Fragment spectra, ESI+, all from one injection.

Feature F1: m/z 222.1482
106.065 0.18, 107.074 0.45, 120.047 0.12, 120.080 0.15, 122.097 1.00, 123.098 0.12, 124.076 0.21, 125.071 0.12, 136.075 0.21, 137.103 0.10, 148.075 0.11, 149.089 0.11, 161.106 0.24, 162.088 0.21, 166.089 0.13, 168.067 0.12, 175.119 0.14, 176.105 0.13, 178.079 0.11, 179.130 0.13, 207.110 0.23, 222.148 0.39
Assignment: The ion is C13H20NO2+. (p = 0.97). Elutes at 1.1 min.
Fragment ions: 222.148 C13H20NO2+ (precursor); 179.130 C11H17NO+•; 148.075 C9H10NO+; 136.075 C8H10NO+; 124.076 C7H10NO+; 122.097 C8H12N+; 120.080 C8H10N+; 107.074 C7H9N+•; 106.065 C7H8N+

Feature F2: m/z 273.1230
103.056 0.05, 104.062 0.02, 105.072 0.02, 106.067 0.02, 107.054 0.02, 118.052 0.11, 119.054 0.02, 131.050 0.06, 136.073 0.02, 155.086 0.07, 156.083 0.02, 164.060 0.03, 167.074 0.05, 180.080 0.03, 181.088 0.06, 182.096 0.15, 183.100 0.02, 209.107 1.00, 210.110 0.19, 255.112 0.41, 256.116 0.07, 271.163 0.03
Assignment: Ion C15H17N2O3+, likely [M+H]+ of C15H16N2O3; structure open. Class: Carboxylic acids and derivatives. (p = 0.98). Elutes at 2.8 min.
Fragment ions: 255.112 C15H15N2O2+; 209.107 C14H13N2+; 182.096 C13H12N+; 155.086 C12H11+; 118.052 C7H6N2+•

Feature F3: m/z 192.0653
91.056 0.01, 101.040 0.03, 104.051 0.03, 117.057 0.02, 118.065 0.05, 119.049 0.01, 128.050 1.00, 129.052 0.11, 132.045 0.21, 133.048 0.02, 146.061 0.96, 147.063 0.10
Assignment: (2-oxo-2,3-dihydro-1H-indol-3-yl)acetic acid, C10H9NO3, [M+H]+, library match (level 2). SMILES C(=O)(O)CC1C(O)=Nc2ccccc21 Could also be 2-oxo-1,2,3,4-tetrahydroquinoline-4-carboxylic acid (O=C1CC(C(=O)O)c2ccccc2N1). (Indoles and derivatives). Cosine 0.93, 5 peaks. Elutes at 2.8 min.
Fragment ions: 146.061 C9H8NO+; 132.045 C8H6NO+; 128.050 C9H6N+; 118.065 C8H8N+

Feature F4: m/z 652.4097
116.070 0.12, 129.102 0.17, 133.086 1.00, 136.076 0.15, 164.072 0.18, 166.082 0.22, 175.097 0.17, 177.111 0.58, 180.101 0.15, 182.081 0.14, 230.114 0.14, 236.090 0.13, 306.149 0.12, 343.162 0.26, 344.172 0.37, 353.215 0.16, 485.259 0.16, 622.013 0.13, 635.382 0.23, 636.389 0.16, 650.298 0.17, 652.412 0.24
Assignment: The ion is C28H62NO15+. Class: Organooxygen compounds. (p = 0.92). Elutes at 4.1 min.
Fragment ions: 652.412 C28H62NO15+ (precursor); 635.382 C28H59O15+; 353.215 C16H33O8+; 344.172 C16H26NO7+; 343.162 C16H25NO7+•; 306.149 C20H20NO2+; 236.090 C12H14NO4+; 182.081 C9H12NO3+; 180.101 C10H14NO2+; 175.097 C8H15O4+; 133.086 C6H13O3+

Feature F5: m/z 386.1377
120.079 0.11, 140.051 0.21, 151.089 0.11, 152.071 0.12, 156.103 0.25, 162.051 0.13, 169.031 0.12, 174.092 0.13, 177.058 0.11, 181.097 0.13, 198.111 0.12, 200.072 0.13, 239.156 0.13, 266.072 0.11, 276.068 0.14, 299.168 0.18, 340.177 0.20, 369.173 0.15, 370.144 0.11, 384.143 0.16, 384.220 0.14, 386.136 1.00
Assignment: Not annotated. Elutes at 1.4 min.

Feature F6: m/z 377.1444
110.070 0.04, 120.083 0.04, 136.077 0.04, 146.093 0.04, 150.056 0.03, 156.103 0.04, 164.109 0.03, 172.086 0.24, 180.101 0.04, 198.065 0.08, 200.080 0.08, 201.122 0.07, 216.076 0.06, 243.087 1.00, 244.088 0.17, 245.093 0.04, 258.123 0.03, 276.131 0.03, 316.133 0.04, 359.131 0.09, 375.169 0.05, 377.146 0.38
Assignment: Best structure, with high confidence: Riboflavin, Cc1cc2nc3c(=O)[nH]c(=O)nc-3n(CC(O)C(O)C(O)CO)c2cc1C (C17H20N4O6, [M+H]+). Class: Pteridines and derivatives. (p = 0.90). Elutes at 2.7 min.
Structure candidates for C17H20N4O6 [M+H]+, most likely first: Riboflavin, Cc1cc2nc3c(=O)[nH]c(=O)nc-3n(CC(O)C(O)C(O)CO)c2cc1C, p=0.90; not listed, p=0.10
Fragment ions: 377.146 C17H21N4O6+ (precursor); 216.076 C11H10N3O2+; 198.065 C11H8N3O+

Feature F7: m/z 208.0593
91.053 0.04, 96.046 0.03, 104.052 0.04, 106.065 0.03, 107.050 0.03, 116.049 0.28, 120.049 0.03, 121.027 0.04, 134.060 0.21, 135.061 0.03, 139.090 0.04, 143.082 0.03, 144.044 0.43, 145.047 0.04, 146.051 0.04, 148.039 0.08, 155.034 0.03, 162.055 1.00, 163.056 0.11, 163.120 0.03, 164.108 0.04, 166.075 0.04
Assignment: Ion C10H10NO4+, likely [M+H]+ of C10H9NO4; structure open. Class: Indoles and derivatives. (p = 0.96). Elutes at 1.9 min.
Structure candidates for C10H9NO4 [M+H]+, most likely first: 2-(7-hydroxy-2-oxo-1,3-dihydroindol-3-yl)acetic acid, O=C(O)CC1C(=O)Nc2c(O)cccc21, p=0.14; 2-(6-hydroxy-2-oxo-1,3-dihydroindol-3-yl)acetic acid, O=C(O)CC1C(=O)Nc2cc(O)ccc21, p=0.05; 2-(5-hydroxy-2-oxo-1,3-dihydroindol-3-yl)acetic acid, O=C(O)CC1C(=O)Nc2ccc(O)cc21 (in silico), p=0.03; not listed, p=0.78
Fragment ions: 162.055 C9H8NO2+; 148.039 C8H6NO2+; 144.044 C9H6NO+; 134.060 C8H8NO+; 116.049 C8H6N+

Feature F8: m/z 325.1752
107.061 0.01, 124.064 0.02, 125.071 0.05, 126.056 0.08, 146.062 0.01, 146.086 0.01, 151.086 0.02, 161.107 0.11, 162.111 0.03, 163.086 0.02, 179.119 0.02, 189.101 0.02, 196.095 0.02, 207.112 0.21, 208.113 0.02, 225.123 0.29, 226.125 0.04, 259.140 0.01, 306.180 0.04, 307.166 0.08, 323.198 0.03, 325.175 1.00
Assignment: Formula only (level 4): C16H24N2O5, [M+H]+. Elutes at 2.8 min.
Fragment ions: 325.175 C16H25N2O5+ (precursor); 307.166 C16H23N2O4+; 225.123 C11H17N2O3+; 207.112 C11H15N2O2+; 189.101 C11H13N2O+; 179.119 C10H15N2O+; 163.086 C9H11N2O+; 161.107 C10H13N2+; 151.086 C8H11N2O+; 126.056 C6H8NO2+; 125.071 C6H9N2O+; 107.061 C6H7N2+

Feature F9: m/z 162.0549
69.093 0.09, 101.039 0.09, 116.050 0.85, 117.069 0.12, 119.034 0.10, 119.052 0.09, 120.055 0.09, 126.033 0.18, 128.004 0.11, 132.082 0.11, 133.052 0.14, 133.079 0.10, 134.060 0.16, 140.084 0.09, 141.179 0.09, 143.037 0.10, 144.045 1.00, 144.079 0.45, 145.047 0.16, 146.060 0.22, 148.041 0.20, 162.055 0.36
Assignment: The ion is C9H8NO2+. Possibly formed in the source. (p = 1.00). Elutes at 1.7 min.
Fragment ions: 162.055 C9H8NO2+ (precursor); 144.045 C9H6NO+; 134.060 C8H8NO+; 133.052 C8H7NO+•; 116.050 C8H6N+; 101.039 C8H5+

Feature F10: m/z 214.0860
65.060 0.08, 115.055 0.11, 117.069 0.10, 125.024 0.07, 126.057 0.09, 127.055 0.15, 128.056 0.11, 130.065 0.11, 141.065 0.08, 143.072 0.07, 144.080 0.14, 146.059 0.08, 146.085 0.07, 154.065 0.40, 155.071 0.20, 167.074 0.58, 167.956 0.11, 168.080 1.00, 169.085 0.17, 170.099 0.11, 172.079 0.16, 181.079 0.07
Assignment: Ion C13H12NO2+, likely [M+H]+ of C13H11NO2; structure open. (p = 0.93). Elutes at 2.6 min.
Fragment ions: 168.080 C12H10N+; 167.074 C12H9N+•; 154.065 C11H8N+; 146.059 C9H8NO+; 144.080 C10H10N+; 130.065 C9H8N+; 117.069 C9H9+; 115.055 C9H7+

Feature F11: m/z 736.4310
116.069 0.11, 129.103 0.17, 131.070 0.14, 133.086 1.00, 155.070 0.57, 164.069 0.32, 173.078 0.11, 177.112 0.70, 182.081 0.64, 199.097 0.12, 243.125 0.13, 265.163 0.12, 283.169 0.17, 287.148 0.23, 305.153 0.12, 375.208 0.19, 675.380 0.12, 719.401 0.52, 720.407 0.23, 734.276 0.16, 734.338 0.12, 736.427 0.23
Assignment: The ion is C32H66NO17+. (p = 0.92). Elutes at 4.1 min.
Fragment ions: 736.427 C32H66NO17+ (precursor); 675.380 C30H59O16+; 305.153 C21H21O2+; 287.148 C14H23O6+; 283.169 C19H23O2+; 265.163 C12H25O6+; 243.125 C15H17NO2+•; 199.097 C10H15O4+; 182.081 C9H12NO3+; 177.112 C8H17O4+; 155.070 C8H11O3+; 133.086 C6H13O3+; 131.070 C6H11O3+

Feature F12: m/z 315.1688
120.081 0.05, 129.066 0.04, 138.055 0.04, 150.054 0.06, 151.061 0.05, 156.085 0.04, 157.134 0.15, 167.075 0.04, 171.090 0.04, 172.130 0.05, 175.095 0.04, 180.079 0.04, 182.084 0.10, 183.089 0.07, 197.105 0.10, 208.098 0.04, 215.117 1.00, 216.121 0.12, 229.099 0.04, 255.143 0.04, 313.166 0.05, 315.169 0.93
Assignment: Tentative composition C18H23N2O3+. (p = 0.63). Elutes at 3.2 min.
Fragment ions: 215.117 C13H15N2O+; 208.098 C11H14NO3+; 157.134 C8H17N2O+; 138.055 C7H8NO2+; 120.081 C8H10N+

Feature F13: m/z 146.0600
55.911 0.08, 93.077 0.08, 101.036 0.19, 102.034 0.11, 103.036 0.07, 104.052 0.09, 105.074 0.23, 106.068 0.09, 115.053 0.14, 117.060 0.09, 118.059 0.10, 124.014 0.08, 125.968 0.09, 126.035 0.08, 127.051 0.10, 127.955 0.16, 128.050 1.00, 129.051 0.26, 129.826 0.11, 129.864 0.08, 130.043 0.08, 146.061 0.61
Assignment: The ion is C9H8NO+. (p = 0.97). Elutes at 3.3 min.
Fragment ions: 146.061 C9H8NO+ (precursor); 128.050 C9H6N+; 102.034 C7H4N+

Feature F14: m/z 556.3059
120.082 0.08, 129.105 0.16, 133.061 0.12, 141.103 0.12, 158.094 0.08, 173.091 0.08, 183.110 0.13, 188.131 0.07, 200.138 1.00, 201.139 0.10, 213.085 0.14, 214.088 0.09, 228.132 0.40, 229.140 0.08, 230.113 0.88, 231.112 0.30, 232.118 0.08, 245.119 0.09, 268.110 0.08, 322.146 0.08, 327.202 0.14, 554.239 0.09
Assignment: Ion C24H42N7O8+, likely [M+H]+ of C24H41N7O8; structure open. (p = 0.94). Elutes at 2.6 min.
Structure candidates for C24H41N7O8 [M+H]+, most likely first: CCC(C)C(NC(=O)C(N)CC(N)=O)C(=O)NC(C(=O)N1CCCC1C(=O)NC(CC(N)=O)C(=O)O)C(C)C (in silico), p=0.14; CC(C)CC(NC(=O)C(N)CC(N)=O)C(=O)NC(C(=O)N1CCCC1C(=O)NC(CC(N)=O)C(=O)O)C(C)C (in silico), p=0.05; CC(NC(=O)CN)C(=O)NC(C(=O)NC(C(=O)N1CCCC1C(=O)NC(CC(N)=O)C(=O)O)C(C)C)C(C)C, p=0.04; not listed, p=0.77
Fragment ions: 322.146 C9H20N7O6+; 231.112 C13H15N2O2+; 230.113 C9H16N3O4+; 229.140 C8H17N6O2+; 228.132 C8H16N6O2+•; 141.103 C7H13N2O+; 133.061 C4H9N2O3+; 120.082 C8H10N+

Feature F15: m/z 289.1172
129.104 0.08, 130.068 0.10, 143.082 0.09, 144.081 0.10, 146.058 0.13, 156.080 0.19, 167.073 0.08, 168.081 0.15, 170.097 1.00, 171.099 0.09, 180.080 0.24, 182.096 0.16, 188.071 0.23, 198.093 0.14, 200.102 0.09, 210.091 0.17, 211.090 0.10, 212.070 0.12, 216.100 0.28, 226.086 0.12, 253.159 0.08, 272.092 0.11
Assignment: Ion C15H17N2O4+, likely [M+H]+ of C15H16N2O4; structure open. (p = 0.94). Elutes at 2.7 min.
Structure candidates for C15H16N2O4 [M+H]+, most likely first: O=C(O)CCC1NC(C(=O)O)Cc2c1[nH]c1ccccc21, p=0.49; O=C(O)CCC1(C(=O)O)NCCc2c1[nH]c1ccccc21, p=0.09; not listed, p=0.42
Fragment ions: 272.092 C15H14NO4+; 226.086 C14H12NO2+; 212.070 C13H10NO2+; 210.091 C14H12NO+; 188.071 C11H10NO2+; 182.096 C13H12N+; 180.080 C13H10N+; 170.097 C12H12N+; 168.081 C12H10N+; 156.080 C11H10N+; 144.081 C10H10N+; 143.082 C6H11N2O2+

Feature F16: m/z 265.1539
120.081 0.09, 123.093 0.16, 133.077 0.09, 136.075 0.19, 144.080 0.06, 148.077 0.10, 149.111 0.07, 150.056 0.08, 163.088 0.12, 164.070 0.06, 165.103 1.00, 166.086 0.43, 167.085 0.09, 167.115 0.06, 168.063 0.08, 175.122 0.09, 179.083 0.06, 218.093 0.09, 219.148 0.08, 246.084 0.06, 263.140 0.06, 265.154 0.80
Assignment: The ion is C14H21N2O3+. (p = 0.93). Elutes at 0.6 min.
Fragment ions: 265.154 C14H21N2O3+ (precursor); 219.148 C13H19N2O+; 167.085 C13H11+; 166.086 C9H12NO2+; 165.103 C9H13N2O+; 164.070 C9H10NO2+; 144.080 C10H10N+; 136.075 C8H10NO+; 133.077 C8H9N2+; 120.081 C8H10N+

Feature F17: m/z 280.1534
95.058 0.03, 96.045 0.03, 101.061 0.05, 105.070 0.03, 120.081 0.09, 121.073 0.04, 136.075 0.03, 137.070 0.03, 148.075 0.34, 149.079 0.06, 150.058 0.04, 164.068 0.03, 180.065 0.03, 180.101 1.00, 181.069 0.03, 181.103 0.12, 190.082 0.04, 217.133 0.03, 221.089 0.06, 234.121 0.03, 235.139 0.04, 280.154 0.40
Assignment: The ion is C15H22NO4+. (p = 0.98). Elutes at 2.5 min.
Fragment ions: 280.154 C15H22NO4+ (precursor); 180.101 C10H14NO2+; 148.075 C9H10NO+; 120.081 C8H10N+

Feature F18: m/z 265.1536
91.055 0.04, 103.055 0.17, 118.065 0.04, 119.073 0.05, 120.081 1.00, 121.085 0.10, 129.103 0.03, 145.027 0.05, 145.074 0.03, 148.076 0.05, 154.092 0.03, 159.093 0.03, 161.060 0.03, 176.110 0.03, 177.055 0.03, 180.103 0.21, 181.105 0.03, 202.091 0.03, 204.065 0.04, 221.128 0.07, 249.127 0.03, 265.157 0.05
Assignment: Ion C14H21N2O3+, likely [M+H]+ of C14H20N2O3; structure open. Class: Carboxylic acids and derivatives. (p = 0.84). Elutes at 1.6 min.
Fragment ions: 265.157 C14H21N2O3+ (precursor); 221.128 C12H17N2O2+; 180.103 C10H14NO2+; 148.076 C9H10NO+; 120.081 C8H10N+; 103.055 C8H7+

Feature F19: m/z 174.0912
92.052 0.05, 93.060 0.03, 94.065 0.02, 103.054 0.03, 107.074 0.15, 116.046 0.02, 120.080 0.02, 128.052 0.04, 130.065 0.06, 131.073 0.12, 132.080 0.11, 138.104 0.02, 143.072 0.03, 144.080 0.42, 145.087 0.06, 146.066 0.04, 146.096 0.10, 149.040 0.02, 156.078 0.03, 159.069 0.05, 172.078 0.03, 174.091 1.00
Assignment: The ion is C11H12NO+. (p = 0.99). Elutes at 0.7 min.
Structure candidates, most likely first: C[n+]1cccc(Cc2ccco2)c1 as [M]+ (in silico), p=0.06; 5-(furan-2-ylmethyl)-2-methylpyridine, Cc1ccc(Cc2ccco2)cn1 as [M+H]+, p=0.04; not listed, p=0.90
Fragment ions: 174.091 C11H12NO+ (precursor); 146.096 C10H12N+; 144.080 C10H10N+; 132.080 C9H10N+; 131.073 C9H9N+•; 130.065 C9H8N+; 107.074 C7H9N+•; 103.054 C8H7+; 94.065 C6H8N+

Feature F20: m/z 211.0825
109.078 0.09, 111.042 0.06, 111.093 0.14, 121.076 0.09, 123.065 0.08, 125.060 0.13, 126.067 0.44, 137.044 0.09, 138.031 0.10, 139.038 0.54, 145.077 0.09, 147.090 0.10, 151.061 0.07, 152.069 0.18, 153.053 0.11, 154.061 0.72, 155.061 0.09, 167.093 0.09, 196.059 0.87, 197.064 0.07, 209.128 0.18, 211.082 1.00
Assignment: The ion is C8H11N4O3+. Class: Imidazopyrimidines. (p = 0.95). Elutes at 1.1 min.
Fragment ions: 211.082 C8H11N4O3+ (precursor); 196.059 C7H8N4O3+•; 167.093 C7H11N4O+; 154.061 C6H8N3O2+; 153.053 C6H7N3O2+•; 152.069 C6H8N4O+•; 151.061 C6H7N4O+; 138.031 C5H4N3O2+; 126.067 C5H8N3O+; 121.076 C7H9N2+

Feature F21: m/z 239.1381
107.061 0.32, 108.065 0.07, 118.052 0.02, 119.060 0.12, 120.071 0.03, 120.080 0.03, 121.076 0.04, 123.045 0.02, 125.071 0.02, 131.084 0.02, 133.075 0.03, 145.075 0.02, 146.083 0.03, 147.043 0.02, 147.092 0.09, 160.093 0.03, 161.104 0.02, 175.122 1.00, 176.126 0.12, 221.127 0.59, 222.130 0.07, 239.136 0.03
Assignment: The ion is C12H19N2O3+. (p = 1.00). Elutes at 2.3 min.
Fragment ions: 221.127 C12H17N2O2+; 175.122 C11H15N2+; 147.092 C9H11N2+; 119.060 C7H7N2+; 107.061 C6H7N2+

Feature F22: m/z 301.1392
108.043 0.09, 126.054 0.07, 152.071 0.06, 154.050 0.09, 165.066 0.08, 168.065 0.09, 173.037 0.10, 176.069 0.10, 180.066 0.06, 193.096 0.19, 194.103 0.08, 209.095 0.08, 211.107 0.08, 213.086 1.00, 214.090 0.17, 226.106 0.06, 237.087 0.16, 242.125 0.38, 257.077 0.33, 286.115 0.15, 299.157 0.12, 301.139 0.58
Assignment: Ion C13H21N2O6+, likely [M+H]+ of C13H20N2O6; structure open. Class: Carboxylic acids and derivatives. (p = 0.91). Elutes at 0.5 min.
Fragment ions: 301.139 C13H21N2O6+ (precursor); 286.115 C12H18N2O6+•; 257.077 C10H13N2O6+; 242.125 C11H18N2O4+•; 237.087 C11H13N2O4+; 213.086 C9H13N2O4+; 211.107 C10H15N2O3+; 194.103 C7H16NO5+; 180.066 C9H10NO3+; 168.065 C8H10NO3+; 165.066 C8H9N2O2+; 154.050 C7H8NO3+; 152.071 C8H10NO2+

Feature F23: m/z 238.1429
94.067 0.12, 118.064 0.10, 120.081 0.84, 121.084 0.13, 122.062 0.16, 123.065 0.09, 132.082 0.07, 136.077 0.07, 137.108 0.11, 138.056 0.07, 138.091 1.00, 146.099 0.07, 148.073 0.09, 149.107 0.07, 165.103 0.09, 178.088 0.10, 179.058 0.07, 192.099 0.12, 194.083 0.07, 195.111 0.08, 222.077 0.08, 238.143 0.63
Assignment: The ion is C13H20NO3+. (p = 0.94). Elutes at 0.5 min.
Fragment ions: 238.143 C13H20NO3+ (precursor); 138.091 C8H12NO+; 138.056 C7H8NO2+; 120.081 C8H10N+; 118.064 C8H8N+

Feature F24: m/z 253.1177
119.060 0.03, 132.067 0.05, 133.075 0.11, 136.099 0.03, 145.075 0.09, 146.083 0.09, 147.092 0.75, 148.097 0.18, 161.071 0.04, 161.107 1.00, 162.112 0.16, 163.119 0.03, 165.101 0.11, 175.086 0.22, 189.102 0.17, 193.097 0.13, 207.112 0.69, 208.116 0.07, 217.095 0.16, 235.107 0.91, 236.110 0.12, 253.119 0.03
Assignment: Ion C12H17N2O4+, likely [M+H]+ of C12H16N2O4; structure open. (p = 1.00). Elutes at 3.5 min.
Structure candidates for C12H16N2O4 [M+H]+, most likely first: 3-ethyl-2,5-pyrazinedipropanoic acid, CCc1nc(CCC(=O)O)cnc1CCC(=O)O, p=0.43; Cc1nc(CCC(=O)O)c(C)nc1CCC(=O)O, p=0.11; O=C(O)CCCc1cnc(CCCC(=O)O)cn1 (in silico), p=0.03; not listed, p=0.43
Fragment ions: 253.119 C12H17N2O4+ (precursor); 235.107 C12H15N2O3+; 207.112 C11H15N2O2+; 193.097 C10H13N2O2+; 189.102 C11H13N2O+; 175.086 C10H11N2O+; 161.107 C10H13N2+; 161.071 C9H9N2O+; 147.092 C9H11N2+; 145.075 C9H9N2+; 133.075 C8H9N2+

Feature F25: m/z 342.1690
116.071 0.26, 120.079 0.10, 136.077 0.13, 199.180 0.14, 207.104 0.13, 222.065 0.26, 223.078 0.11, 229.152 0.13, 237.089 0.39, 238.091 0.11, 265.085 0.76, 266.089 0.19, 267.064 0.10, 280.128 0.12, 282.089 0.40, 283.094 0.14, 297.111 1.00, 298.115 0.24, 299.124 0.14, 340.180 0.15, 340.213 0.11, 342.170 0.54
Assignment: The ion is C20H24NO4+. Class: Aporphines. (p = 1.00). Elutes at 3.0 min.
Fragment ions: 342.170 C20H24NO4+ (precursor); 297.111 C18H17O4+; 282.089 C17H14O4+•; 265.085 C17H13O3+; 207.104 C15H13N+•; 116.071 C5H10NO2+

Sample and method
Species: Homo sapiens
Mass spectrometer: maXis
Method: aqueous extract, maXis
Material: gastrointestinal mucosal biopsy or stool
Project: Human dataset
Repository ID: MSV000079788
